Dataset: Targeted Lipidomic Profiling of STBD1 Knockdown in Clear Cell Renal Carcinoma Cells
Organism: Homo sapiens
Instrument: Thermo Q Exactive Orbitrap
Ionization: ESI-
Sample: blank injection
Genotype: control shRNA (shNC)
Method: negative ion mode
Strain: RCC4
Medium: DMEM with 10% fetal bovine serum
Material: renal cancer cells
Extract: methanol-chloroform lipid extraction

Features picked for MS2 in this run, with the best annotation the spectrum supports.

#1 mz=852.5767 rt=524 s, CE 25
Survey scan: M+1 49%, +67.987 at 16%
> 301.2176	100 "C20H29O2-"
> 303.2333	83 "C20H31O2-"
> 792.5540	68 "C45H79NO8P- (C2H4O2 lost)"
> 281.2481	51 "C18H33O2-"
> 283.2648	42 "C18H35O2-"
> 255.2328	33 "C16H31O2-"
> 329.2482	24 "C22H33O2-"
> 257.2271	11 "C19H29-"
> 739.3779	10
> 468.5174	10
> 672.6463	9
> 427.4592	9
> 388.8993	8
Fragments are those of a phosphatidylcholine. Mass fits PC 38:5, C46H82NO8P, as [M+HCOO]-.

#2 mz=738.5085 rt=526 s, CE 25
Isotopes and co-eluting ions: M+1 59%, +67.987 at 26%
> 303.2329	100 "C20H31O2-"
> 255.2332	44 "C16H31O2-"
> 738.5032	24 "C41H73NO8P- precursor"
> 452.2798	10
> 259.2436	7 "C19H31-"
> 288.2936	6
> 595.9312	6
> 652.4085	6
> 443.1197	6
Likely formula C41H74NO8P ([M-H]-, ion C41H73NO8P-). Class: Glycerophospholipids.

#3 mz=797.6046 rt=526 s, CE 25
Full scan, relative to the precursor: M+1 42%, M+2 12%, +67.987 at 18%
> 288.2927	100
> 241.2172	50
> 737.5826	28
No annotation.

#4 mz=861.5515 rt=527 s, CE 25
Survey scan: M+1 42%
> 861.5517	100 "C45H82O13P- precursor"
> 279.2329	42 "C18H31O2-"
> 283.2644	35 "C18H35O2-"
> 241.0125	20 "C6H10O8P-"
> 598.2250	18
> 240.1133	17
> 199.0471	16
> 111.0890	16
> 200.1970	15
> 373.3559	15
PI 18:0_18:2, C45H83O13P, [M-H]-; phosphatidylinositol by its class-specific fragments.

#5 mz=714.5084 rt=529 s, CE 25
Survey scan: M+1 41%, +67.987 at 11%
> 253.2172	100 "C16H29O2-"
> 281.2486	69 "C18H33O2-"
> 279.2331	30 "C18H31O2-"
> 714.5074	22 "C39H73NO8P- precursor"
> 255.2325	13 "C16H31O2-"
> 140.0105	5
> 478.2933	5 "C23H45NO7P-"
Lipid: PE 16:1_18:1 (C39H74NO8P, [M-H]-). Double-bond positions are not determined.

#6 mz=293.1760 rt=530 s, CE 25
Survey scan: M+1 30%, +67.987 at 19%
> 236.1052	100 "C13H16O4-•"
> 221.1545	74 "C14H21O2- (C3H4O2 lost)"
> 293.1770	26 "C17H25O4- precursor"
> 220.1469	16 "C14H20O2-•"
> 193.1594	8 "C13H21O-"
> 249.1855	6 "C16H25O2- (CO2 lost)"
Composition C17H25O4-; not identified further.

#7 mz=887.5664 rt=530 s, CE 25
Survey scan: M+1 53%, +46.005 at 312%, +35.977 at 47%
> 887.5670	100 "C47H84O13P- precursor"
> 241.0127	46 "C6H10O8P-"
> 305.2495	42 "C20H33O2-"
> 283.2648	35 "C18H35O2-"
> 419.2575	31 "C21H40O6P-"
> 581.3081	16 "C27H50O11P-"
> 152.9952	15 "C3H6O5P-"
> 602.9841	10
> 590.0975	9
> 575.9456	9
> 410.7405	9
> 78.9152	8
Head-group and chain ions give phosphatidylinositol: PI 18:0_20:3, C47H85O13P, [M-H]-.

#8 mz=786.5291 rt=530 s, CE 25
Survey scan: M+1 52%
> 283.2640	100 "C18H35O2-"
> 152.9949	71 "C3H6O5P-"
> 419.2578	69
> 699.4957	68 "C39H72O8P- (C3H5NO2 lost)"
> 281.2488	63 "C18H33O2-"
> 287.2862	60
> 417.2411	50 "C21H38O6P-"
> 78.9569	32
> 279.2320	30 "C18H31O2-"
> 580.7755	27
> 437.2683	18 "C21H42O7P-"
> 277.2174	17 "C18H29O2-"
> 435.2512	17 "C21H40O7P-"
> 625.7497	15
> 139.1854	14
> 654.5150	14
> 168.2066	14
PS 36:2, C42H78NO10P, [M-H]-; phosphatidylserine by its class-specific fragments.

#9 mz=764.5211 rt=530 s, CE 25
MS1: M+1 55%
> 303.2332	100 "C20H31O2-"
> 281.2487	44 "C18H33O2-"
> 241.2170	29 "C15H29O2-"
> 764.5236	21 "C43H75NO8P- precursor"
> 255.2326	20 "C16H31O2-"
> 704.5238	19
> 478.2967	8
> 259.2430	7 "C19H31-"
> 329.2487	5 "C22H33O2-"
> 140.0107	5
> 227.2015	4 "C14H27O2-"
> 196.0380	4 "C5H11NO5P-"
Fragments are those of a phosphatidylethanolamine. Mass fits PE 18:1_20:4, C43H76NO8P, as [M-H]-.

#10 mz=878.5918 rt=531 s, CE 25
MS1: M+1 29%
> 301.2183	100
> 818.5693	83 "C47H81NO8P- (C2H4O2 lost)"
> 281.2504	82
> 329.2493	78 "C22H33O2-"
> 355.2658	75
> 255.2348	59
> 309.2794	51 "C20H37O2-"
> 126.8491	40
> 473.9411	37
> 123.9597	33
Fragments are those of a phosphatidylcholine. Mass fits PC 20:1_20:5, C48H84NO8P, as [M+HCOO]-.

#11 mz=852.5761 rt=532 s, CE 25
> 301.2175	100 "C20H29O2-"
> 283.2641	69 "C18H35O2-"
> 792.5518	51
> 303.2316	28
> 257.2275	13 "C19H29-"
> 807.3828	12
> 79.0404	10 "C2H7O3-"
[M+HCOO]- of PC 18:0_20:5, C46H82NO8P (rule-based lipid annotation). Chain lengths come from the fragments; sn-positions and double-bond positions are open.

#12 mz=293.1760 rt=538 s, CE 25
> 236.1052	100 "C13H16O4-•"
> 221.1544	92 "C14H21O2- (C3H4O2 lost)"
> 293.1761	22 "C17H25O4- precursor"
> 220.1460	21 "C14H20O2-•"
> 193.1596	9 "C13H21O-"
> 249.1861	4 "C16H25O2- (CO2 lost)"
Composition C17H25O4-; not identified further.

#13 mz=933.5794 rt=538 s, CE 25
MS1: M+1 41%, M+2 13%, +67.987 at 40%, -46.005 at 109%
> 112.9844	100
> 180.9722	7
Not annotated.

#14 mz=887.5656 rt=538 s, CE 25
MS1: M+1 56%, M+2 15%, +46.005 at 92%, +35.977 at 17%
> 887.5652	100 "C47H84O13P- precursor"
> 305.2490	50 "C20H33O2-"
> 283.2644	39 "C18H35O2-"
> 241.0117	32 "C6H10O8P-"
> 419.2574	18 "C21H40O6P-"
> 581.3110	17 "C27H50O11P-"
> 152.9953	11 "C3H6O5P-"
> 223.0008	9 "C6H8O7P-"
> 603.2964	5
> 599.3194	4 "C27H52O12P-"
> 78.9572	3
> 297.0379	3 "C9H14O9P-"
> 259.0221	3 "C6H12O9P-"
> 305.2138	2
Head-group and chain ions give phosphatidylinositol: PI 18:0_20:3, C47H85O13P, [M-H]-. Double-bond positions are not determined.

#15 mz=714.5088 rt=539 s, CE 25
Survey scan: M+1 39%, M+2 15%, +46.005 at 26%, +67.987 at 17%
> 279.2327	100 "C18H31O2-"
> 253.2174	68 "C16H29O2-"
> 255.2325	36 "C16H31O2-"
> 281.2479	34 "C18H33O2-"
> 714.5110	30 "C39H73NO8P- precursor"
> 657.6760	6
> 590.9265	6
> 318.3173	6 "C22H40N-"
> 461.0153	5
> 175.9256	5
> 306.0230	5
> 139.9692	5
> 126.9485	4
Likely formula C39H74NO8P ([M-H]-, ion C39H73NO8P-). Class: Glycerophospholipids.

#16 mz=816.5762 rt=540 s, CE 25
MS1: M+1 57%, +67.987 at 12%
> 267.2330	100 "C17H31O2-"
> 281.2487	86 "C18H33O2-"
> 756.5547	52 "C42H79NO8P- (C2H4O2 lost)"
> 253.2177	9 "C16H29O2-"
> 279.2333	6 "C18H31O2-"
> 492.3107	4 "C24H47NO7P-"
Fragments are those of a phosphatidylcholine. Mass fits PC 17:1_18:1, C43H82NO8P, as [M+HCOO]-. Chain lengths come from the fragments; sn-positions and double-bond positions are open.

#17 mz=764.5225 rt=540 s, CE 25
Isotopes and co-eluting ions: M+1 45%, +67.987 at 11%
> 301.2174	100 "C20H29O2-"
> 283.2642	69 "C18H35O2-"
> 303.2328	42 "C20H31O2-"
> 764.5220	27 "C43H75NO8P- precursor"
> 257.2276	23 "C19H29-"
> 281.2480	21 "C18H33O2-"
> 241.2171	15 "C15H29O2-"
> 255.2330	13 "C16H31O2-"
> 480.3094	12 "C23H47NO7P-"
> 704.5270	7
> 227.2014	7 "C14H27O2-"
> 196.0367	6
> 203.1795	5 "C15H23-"
> 301.1832	5
> 311.7755	4
> 462.2961	4
phosphatidylethanolamine; PE 18:0_20:5; C43H76NO8P; [M-H]-.

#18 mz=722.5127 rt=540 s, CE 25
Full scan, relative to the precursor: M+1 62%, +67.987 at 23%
> 303.2330	100 "C20H31O2-"
> 722.5151	13 "C41H73NO7P- precursor"
> 436.2843	11 "C21H43NO6P-"
Composition C41H73NO7P-; not identified further. Class: Glycerophospholipids.
